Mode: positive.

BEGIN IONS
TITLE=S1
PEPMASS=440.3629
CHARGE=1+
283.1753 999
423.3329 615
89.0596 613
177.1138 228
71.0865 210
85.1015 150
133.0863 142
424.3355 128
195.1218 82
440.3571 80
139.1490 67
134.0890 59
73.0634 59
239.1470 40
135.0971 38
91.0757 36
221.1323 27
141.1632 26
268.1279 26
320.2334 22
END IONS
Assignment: Composition C22H50NO7+; not identified further. Eluted at 794 s.
Peak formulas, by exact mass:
- m/z 440.3571 precursor
- m/z 423.3329 C22H47O7+ loss of NH3
- m/z 283.1753 C12H27O7+
- m/z 239.1470 C10H23O6+
- m/z 195.1218 C8H19O5+
- m/z 177.1138 C11H15NO+•
- m/z 139.1490 C10H19+
- m/z 133.0863 C6H13O3+
- m/z 89.0596 C4H9O2+
- m/z 85.1015 C6H13+
- m/z 71.0865 C5H11+

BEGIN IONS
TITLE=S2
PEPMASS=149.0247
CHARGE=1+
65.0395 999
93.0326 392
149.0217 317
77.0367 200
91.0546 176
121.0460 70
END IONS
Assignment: Composition C8H5O3+; not identified further. Eluted at 700 s.
Peak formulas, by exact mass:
- m/z 149.0217 precursor
- m/z 93.0326 C6H5O+ loss of C2O2
- m/z 65.0395 C5H5+ loss of C3O3

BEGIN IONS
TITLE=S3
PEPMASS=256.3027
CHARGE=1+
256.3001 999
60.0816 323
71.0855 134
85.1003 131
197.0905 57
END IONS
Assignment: Composition C17H38N+; not identified further. Eluted at 808 s.
Peak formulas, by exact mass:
- m/z 256.3001 precursor
- m/z 85.1003 C6H13+
- m/z 71.0855 C5H11+
- m/z 60.0816 C3H10N+

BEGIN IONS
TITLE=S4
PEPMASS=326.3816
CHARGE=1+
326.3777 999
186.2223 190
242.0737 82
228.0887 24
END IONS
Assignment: [M]+ of C22H48N: Didecyl-dimethylammonium, CCCCCCCCCC[N+](C)(C)CCCCCCCCCC, or an isomer much like it. Class: Organonitrogen compounds. Eluted at 812 s.
Structure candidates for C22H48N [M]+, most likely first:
- 90% Didecyl-dimethylammonium, CCCCCCCCCC[N+](C)(C)CCCCCCCCCC
- 10% something else
Peak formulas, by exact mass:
- m/z 326.3777 precursor
- m/z 186.2223 C12H28N+

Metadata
Acquired on: 6560 Q-TOF LC/MS
Study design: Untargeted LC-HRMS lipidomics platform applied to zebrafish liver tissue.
Run details: run type: pooled QC
Study: Lipidomics of zebrafish liver tissues
Accession: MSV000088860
